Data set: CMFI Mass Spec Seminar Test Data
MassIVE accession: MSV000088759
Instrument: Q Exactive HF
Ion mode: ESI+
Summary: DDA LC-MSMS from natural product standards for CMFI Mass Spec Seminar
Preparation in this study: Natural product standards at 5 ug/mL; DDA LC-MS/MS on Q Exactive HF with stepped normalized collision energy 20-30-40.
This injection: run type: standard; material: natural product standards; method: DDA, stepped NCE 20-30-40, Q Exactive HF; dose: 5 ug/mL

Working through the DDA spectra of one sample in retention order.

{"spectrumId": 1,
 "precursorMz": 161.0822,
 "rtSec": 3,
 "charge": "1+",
 "peaks": {"54.0345": [15, "C3H4N+ loss of C5H5N3"], "67.0296": [10, "C3H3N2+ loss of C5H6N2"], "68.0501": [49, "C4H6N+ loss of C4H3N3"], "69.0453": [11, "C3H5N2+ loss of C5H4N2"], "79.0297": [21, "C4H3N2+ loss of C4H6N2"], "92.0500": [10, "C6H6N+ loss of C2H3N3"], "93.0452": [81, "C5H5N2+ loss of C3H4N2"], "95.0608": [22, "C5H7N2+ loss of C3H2N2"], "96.0448": 31, "107.0609": [7, "C6H7N2+ loss of C2H2N2"], "108.0559": [9, "C5H6N3+ loss of C3H3N"], "111.0556": 10, "119.0606": [22, "C7H7N2+ loss of CH2N2"], "120.0558": [95, "C6H6N3+ loss of C2H3N"], "121.0636": [29, "C6H7N3+•"], "133.0648": 13, "134.0714": [22, "C7H8N3+ loss of HCN"], "161.0823": [100, "C8H9N4+ (precursor)"]}}
ID: Ion formula C8H9N4+; adduct and structure open.

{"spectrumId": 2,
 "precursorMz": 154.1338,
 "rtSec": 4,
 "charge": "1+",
 "peaks": {"55.0551": [2, "C4H7+ loss of C4H9N3"], "57.0454": [13, "C2H5N2+ loss of C6H11N"], "57.0706": [2, "C4H9+ loss of C4H7N3"], "59.0611": 1, "71.0607": 1, "72.0813": [2, "C4H10N+ loss of C4H6N2"], "96.0812": [6, "C6H10N+ loss of C2H6N2"], "98.0717": [6, "C4H8N3+ loss of C4H8"], "98.0967": 1, "113.1076": [18, "C6H13N2+ loss of C2H3N"], "137.1072": [1, "C8H13N2+ loss of NH3"], "154.1339": [100, "C8H16N3+ (precursor)"]}}
ID: Ion formula C8H16N3+; adduct and structure open.

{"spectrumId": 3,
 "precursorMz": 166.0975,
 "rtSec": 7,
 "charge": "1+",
 "peaks": {"56.0501": [3, "C3H6N+ loss of C5H6N2O"], "84.0448": [3, "C4H6NO+ loss of C4H6N2"], "124.0859": 3, "125.0711": [58, "C6H9N2O+ loss of C2H3N"], "166.0975": [100, "C8H12N3O+ (precursor)"]}}
ID: Ion formula C8H12N3O+; adduct and structure open.

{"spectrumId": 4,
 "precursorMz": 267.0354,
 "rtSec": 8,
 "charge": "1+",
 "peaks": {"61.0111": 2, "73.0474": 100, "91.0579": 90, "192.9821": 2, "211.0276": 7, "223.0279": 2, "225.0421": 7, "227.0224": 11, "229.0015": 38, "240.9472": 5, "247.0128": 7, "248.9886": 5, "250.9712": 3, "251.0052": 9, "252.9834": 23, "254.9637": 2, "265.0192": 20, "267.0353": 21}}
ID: No annotation.

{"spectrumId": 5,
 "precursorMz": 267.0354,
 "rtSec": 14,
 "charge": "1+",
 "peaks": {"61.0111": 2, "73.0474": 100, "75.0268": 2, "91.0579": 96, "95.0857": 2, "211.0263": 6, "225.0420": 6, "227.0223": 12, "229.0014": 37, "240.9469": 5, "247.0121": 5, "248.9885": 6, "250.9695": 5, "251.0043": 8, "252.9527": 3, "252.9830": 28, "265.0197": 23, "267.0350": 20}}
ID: No confident match or formula.

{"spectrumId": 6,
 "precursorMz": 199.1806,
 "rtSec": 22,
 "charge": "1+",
 "peaks": {"55.0548": 4, "57.0705": 3, "69.0704": [5, "C5H9+ loss of C6H14N2O"], "72.0451": [7, "C3H6NO+ loss of C8H17N"], "74.0970": [100, "C4H12N+ loss of C7H11NO"], "83.0862": [8, "C6H11+ loss of C5H12N2O"], "100.0761": [30, "C5H10NO+ loss of C6H13N"], "117.1022": 2, "193.9470": 2, "194.9433": 5, "199.1812": [23, "C11H23N2O+ (precursor)"]}}
ID: C11H23N2O+; most likely C11H22N2O as [M+H]+. No structure assigned. Likely class: Organic carbonic acids and derivatives.
Possible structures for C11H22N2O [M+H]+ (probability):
- 3-cyclohexyl-1,1-diethylurea, CCN(CC)C(=O)NC1CCCCC1 20%
- something else 80%

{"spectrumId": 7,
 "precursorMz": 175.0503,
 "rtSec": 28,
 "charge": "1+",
 "peaks": {"94.0975": 2, "126.9555": 3, "129.0570": 2, "132.0444": [9, "C8H6NO+ loss of HNCO"], "133.0849": 2, "133.1003": 2, "134.0239": [3, "C7H4NO2+ loss of C2H3N"], "147.0552": [30, "C8H7N2O+ loss of CO"], "157.0401": [3, "C9H5N2O+ loss of H2O"], "161.0470": 4, "175.0503": [100, "C9H7N2O2+ (precursor)"]}}
ID: Ion formula C9H7N2O2+; adduct and structure open.

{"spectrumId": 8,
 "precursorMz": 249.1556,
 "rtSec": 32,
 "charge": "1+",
 "peaks": {"59.0611": [6, "C2H7N2+ loss of C7H14N2O4"], "68.0501": [100, "C4H6N+ loss of C5H15N3O4"], "82.0657": 3, "85.0765": [28, "C4H9N2+ loss of C5H12N2O4"], "86.0605": [78, "C4H8NO+ loss of C5H13N3O3"], "101.0713": [15, "C4H9N2O+ loss of C5H12N2O3"], "103.0869": [4, "C4H11N2O+ (*C(N)CC(O)CN)"], "105.0662": [38, "C3H9N2O2+ loss of C6H12N2O2"], "110.0604": 2, "128.0707": [6, "C6H10NO2+ loss of C3H11N3O2"], "145.0972": [3, "C6H13N2O2+ (*C(=O)CC(N)CC(O)CN)"], "147.0764": [31, "C5H11N2O3+ (*CC(=O)NN(C)CC(=O)O)"], "171.0764": [3, "C7H11N2O3+ loss of C2H10N2O"], "197.0920": 3, "214.1187": [6, "C9H16N3O3+ loss of H2O + NH3"], "232.1290": [6, "C9H18N3O4+ loss of NH3"], "249.1558": [16, "C9H21N4O4+ (precursor)"]}}
ID: Neutral formula C9H20N4O4 ([M+H]+); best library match Negamycin, SMILES CN(CC(=O)O)NC(=O)CC(N)CC(O)CN.

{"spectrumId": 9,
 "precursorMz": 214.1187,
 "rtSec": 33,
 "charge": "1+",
 "peaks": {"59.0610": [31, "C2H7N2+ loss of C7H9NO3"], "68.0501": [41, "C4H6N+ loss of C5H10N2O3"], "80.0498": [21, "C5H6N+ loss of C4H10N2O3"], "82.0656": [79, "C5H8N+ loss of C4H8N2O3"], "96.0448": [64, "C5H6NO+ loss of C4H10N2O2"], "101.0712": [19, "C4H9N2O+ loss of C5H7NO2"], "103.0503": [21, "C3H7N2O2+ loss of C6H9NO"], "105.0660": [51, "C3H9N2O2+ loss of C6H7NO"], "110.0605": [36, "C6H8NO+ loss of C3H8N2O2"], "128.0706": [19, "C6H10NO2+ loss of C3H6N2O"], "129.0660": [100, "C5H9N2O2+ loss of C4H7NO"], "143.0814": [43, "C6H11N2O2+ loss of C3H5NO"], "147.0762": [22, "C5H11N2O3+ loss of C4H5N"], "151.0872": [31, "C8H11N2O+ loss of CH5NO2"], "168.1130": [22, "C8H14N3O+ loss of CH2O2"], "171.0763": [85, "C7H11N2O3+ loss of C2H5N"], "208.9729": 25, "214.1179": [42, "C9H16N3O3+ (precursor)"]}}
ID: C9H16N3O3+; most likely C9H15N3O3 as [M+H]+. No structure assigned. Likely class: Carboxylic acids and derivatives.

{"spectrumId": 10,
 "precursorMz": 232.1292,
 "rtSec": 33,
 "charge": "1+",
 "peaks": {"59.0611": [8, "C2H7N2+ loss of C7H11NO4"], "67.0548": [4, "C5H7+ loss of C4H11N3O4"], "68.0501": [8, "C4H6N+ loss of C5H12N2O4"], "82.0657": [14, "C5H8N+ loss of C4H10N2O4"], "86.0606": [100, "C4H8NO+ loss of C5H10N2O3"], "101.0713": [17, "C4H9N2O+ loss of C5H9NO3"], "105.0662": [39, "C3H9N2O2+ loss of C6H9NO2"], "110.0601": [4, "C6H8NO+ loss of C3H10N2O3"], "128.0708": [6, "C6H10NO2+ loss of C3H8N2O2"], "129.0658": [5, "C5H9N2O2+ loss of C4H9NO2"], "143.0813": 3, "147.0764": [30, "C5H11N2O3+ loss of C4H7NO"], "151.0862": 3, "171.0765": [9, "C7H11N2O3+ loss of C2H7NO"], "174.1276": 3, "197.0919": [11, "C9H13N2O3+ loss of H2O + NH3"], "214.1188": 4, "232.1290": [11, "C9H18N3O4+ (precursor)"]}}
ID: C9H18N3O4+; most likely C9H17N3O4 as [M+H]+. No structure assigned. Likely class: Carboxylic acids and derivatives.

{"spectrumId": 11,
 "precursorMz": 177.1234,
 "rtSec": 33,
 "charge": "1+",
 "peaks": {"55.9351": 4, "68.0501": [11, "C4H6N+ loss of C3H11NO3"], "82.0656": [5, "C5H8N+ loss of C2H9NO3"], "85.0764": 3, "86.0606": [100, "C4H8NO+ loss of C3H9NO2"], "128.0706": [9, "C6H10NO2+ loss of CH7NO"], "128.9510": 6, "130.9820": 3, "135.9459": 3, "142.0863": 4, "146.9615": 6, "149.0233": 4, "153.9559": 3, "153.9979": 2, "160.0968": [32, "C7H14NO3+ loss of NH3"], "177.1241": [8, "C7H17N2O3+ (precursor)"]}}
ID: Ion formula C7H17N2O3+; adduct and structure open. Likely class: Carboxylic acids and derivatives.

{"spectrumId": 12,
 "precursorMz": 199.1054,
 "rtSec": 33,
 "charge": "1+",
 "peaks": {"55.0549": 3, "69.0704": [5, "C5H9+ loss of C2H7N2NaO3"], "72.0451": [7, "C3H6NO+ loss of C4H10NNaO2"], "74.0970": [100, "C4H12N+ loss of C3H4NNaO3"], "83.0860": [7, "C6H11+ loss of CH5N2NaO3"], "100.0761": [28, "C5H10NO+ loss of C2H6NNaO2"], "167.0795": 3, "199.1057": [48, "C7H16N2NaO3+ (precursor)"]}}
ID: Ion formula C7H16N2NaO3+; adduct and structure open. Likely class: Carboxylic acids and derivatives. Another ion of the same compound would help confirm this.
